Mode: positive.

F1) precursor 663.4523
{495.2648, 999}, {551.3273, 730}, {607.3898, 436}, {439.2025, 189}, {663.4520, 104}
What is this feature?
C42H63O4P, seen as [M+H]+. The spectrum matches Tris(2,4-di-tert-butylphenyl)phosphate, CC(C)(C)c1ccc(OP(=O)(Oc2ccc(C(C)(C)C)cc2C(C)(C)C)Oc2ccc(C(C)(C)C)cc2C(C)(C)C)c(C(C)(C)C)c1 (MSI level 2). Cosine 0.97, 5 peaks. Observed at 789 s. Energy setting: 25.
Fragment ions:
  439.2025: C26H32O4P+
  495.2648: C30H40O4P+
  551.3273: C34H48O4P+
  607.3898: C38H56O4P+ (loss of C4H8)
  663.4520: precursor

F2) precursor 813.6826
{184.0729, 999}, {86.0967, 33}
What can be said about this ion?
Likely formula C47H93N2O6P ([M+H]+, ion C47H94N2O6P+). Class: Sphingolipids. Confidence 0.99. Observed at 790 s. Energy setting: 25.
Fragment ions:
  184.0729: C5H15NO4P+

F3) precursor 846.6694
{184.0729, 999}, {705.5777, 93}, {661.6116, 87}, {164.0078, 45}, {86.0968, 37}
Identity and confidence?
Ion formula C49H94NNaO6P+; adduct and structure open. Another ion of the same compound would help confirm this. Confidence 0.92. Observed at 790 s. Energy setting: 25.
Fragment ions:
  164.0078: C2H8NNaO4P+

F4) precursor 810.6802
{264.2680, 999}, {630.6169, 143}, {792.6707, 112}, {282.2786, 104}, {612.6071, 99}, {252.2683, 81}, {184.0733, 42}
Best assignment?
Head-group and chain ions give hexosylceramide: HexCer 18:1;O2/24:1, C48H91NO8, [M+H]+. Double-bond positions are not determined. Observed at 790 s. Energy setting: 25.
Fragment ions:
  252.2683: C17H34N+
  264.2680: C18H34N+
  282.2786: C18H36NO+
  612.6071: C42H78NO+
  630.6169: C42H80NO2+
  792.6707: C48H90NO7+ (loss of H2O)

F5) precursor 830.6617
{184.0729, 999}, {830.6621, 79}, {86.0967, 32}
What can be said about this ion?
phosphatidylcholine; PC 39:1; C47H92NO8P; [M+H]+. Only the total of carbons and double bonds is known. Observed at 790 s. Energy setting: 25.
Fragment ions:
  184.0729: C5H15NO4P+
  830.6621: precursor

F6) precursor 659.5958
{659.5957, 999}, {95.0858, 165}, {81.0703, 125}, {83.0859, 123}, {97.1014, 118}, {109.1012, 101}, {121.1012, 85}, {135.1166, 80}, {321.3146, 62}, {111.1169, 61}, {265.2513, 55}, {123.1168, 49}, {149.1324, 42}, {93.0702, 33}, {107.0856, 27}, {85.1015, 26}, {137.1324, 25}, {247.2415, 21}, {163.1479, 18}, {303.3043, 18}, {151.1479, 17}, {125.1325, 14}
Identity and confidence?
Ion formula C43H79O4+; adduct and structure open. Class: Glycerolipids. Confidence 0.99. Observed at 791 s. Energy setting: 25.
Fragment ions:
  81.0703: C6H9+
  83.0859: C6H11+
  85.1015: C6H13+
  93.0702: C7H9+
  95.0858: C7H11+
  97.1014: C7H13+
  107.0856: C8H11+
  109.1012: C8H13+
  111.1169: C8H15+
  121.1012: C9H13+
  123.1168: C9H15+
  125.1325: C9H17+
  135.1166: C10H15+
  137.1324: C10H17+
  149.1324: C11H17+
  151.1479: C11H19+
  163.1479: C12H19+
  247.2415: C18H31+
  303.3043: C22H39+
  321.3146: C22H41O+
  659.5957: precursor

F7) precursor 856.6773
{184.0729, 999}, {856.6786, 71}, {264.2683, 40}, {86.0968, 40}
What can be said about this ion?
Ion formula C49H95NO8P+; adduct and structure open. Confidence 0.99. Observed at 791 s. Energy setting: 25.
Fragment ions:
  184.0729: C5H15NO4P+
  264.2683: C18H34N+
  856.6786: precursor

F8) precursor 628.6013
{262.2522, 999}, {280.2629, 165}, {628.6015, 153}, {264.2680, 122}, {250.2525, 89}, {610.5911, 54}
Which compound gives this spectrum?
Likely formula C42H79NO3 ([M+H-H2O]+, ion C42H78NO2+). Confidence 1.00. Observed at 791 s. Energy setting: 25.
Fragment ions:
  250.2525: C17H32N+
  262.2522: C18H32N+
  264.2680: C18H34N+
  280.2629: C18H34NO+
  610.5911: C42H76NO+ (loss of H2O)
  628.6015: precursor

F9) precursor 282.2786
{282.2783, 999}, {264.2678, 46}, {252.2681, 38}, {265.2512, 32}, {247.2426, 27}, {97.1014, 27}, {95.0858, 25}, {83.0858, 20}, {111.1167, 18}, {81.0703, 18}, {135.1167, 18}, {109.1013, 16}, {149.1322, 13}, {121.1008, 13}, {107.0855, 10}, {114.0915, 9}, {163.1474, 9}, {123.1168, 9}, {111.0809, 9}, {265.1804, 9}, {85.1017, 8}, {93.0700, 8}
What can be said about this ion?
Ion formula C18H36NO+; adduct and structure open. Confidence 1.00. Observed at 792 s. Energy setting: 25.
Fragment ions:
  81.0703: C6H9+
  83.0858: C6H11+
  85.1017: C6H13+
  93.0700: C7H9+
  95.0858: C7H11+
  97.1014: C7H13+
  107.0855: C8H11+
  109.1013: C8H13+
  111.0809: C7H11O+
  111.1167: C8H15+
  114.0915: C6H12NO+
  121.1008: C9H13+
  123.1168: C9H15+
  135.1167: C10H15+
  149.1322: C11H17+
  247.2426: C18H31+ (loss of H2O + NH3)
  252.2681: C17H34N+ (loss of CH2O)
  264.2678: C18H34N+ (loss of H2O)
  282.2783: precursor

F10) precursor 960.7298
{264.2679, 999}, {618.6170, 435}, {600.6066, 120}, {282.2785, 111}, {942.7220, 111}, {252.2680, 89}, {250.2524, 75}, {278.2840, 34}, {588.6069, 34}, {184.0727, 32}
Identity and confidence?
Likely formula C53H101NO13 ([M+H]+, ion C53H102NO13+). Confidence 1.00. Observed at 792 s. Energy setting: 25.
Fragment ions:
  250.2524: C17H32N+
  252.2680: C17H34N+
  264.2679: C18H34N+
  282.2785: C18H36NO+
  600.6066: C41H78NO+
  618.6170: C41H80NO2+
  942.7220: C53H100NO12+ (loss of H2O)

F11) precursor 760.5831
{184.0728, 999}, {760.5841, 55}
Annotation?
Likely formula C42H82NO8P ([M+H]+, ion C42H83NO8P+). Class: Glycerophospholipids. Confidence 0.94. Observed at 792 s. Energy setting: 25.
Fragment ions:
  184.0728: C5H15NO4P+
  760.5841: precursor

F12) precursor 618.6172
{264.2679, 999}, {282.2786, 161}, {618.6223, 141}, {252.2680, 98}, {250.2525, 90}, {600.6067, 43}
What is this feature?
Ion formula C41H80NO2+; adduct and structure open. Class: Sphingolipids. Confidence 1.00. Observed at 792 s. Energy setting: 25.
Fragment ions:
  250.2525: C17H32N+
  252.2680: C17H34N+
  264.2679: C18H34N+
  282.2786: C18H36NO+
  600.6067: C41H78NO+ (loss of H2O)
  618.6223: precursor

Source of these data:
Organism: Homo sapiens
Acquired on: ABI Sciex 6600 TripleTOF
Strain: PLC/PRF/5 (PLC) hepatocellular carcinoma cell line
Material: Cultured cells
Genotype: wild type
Run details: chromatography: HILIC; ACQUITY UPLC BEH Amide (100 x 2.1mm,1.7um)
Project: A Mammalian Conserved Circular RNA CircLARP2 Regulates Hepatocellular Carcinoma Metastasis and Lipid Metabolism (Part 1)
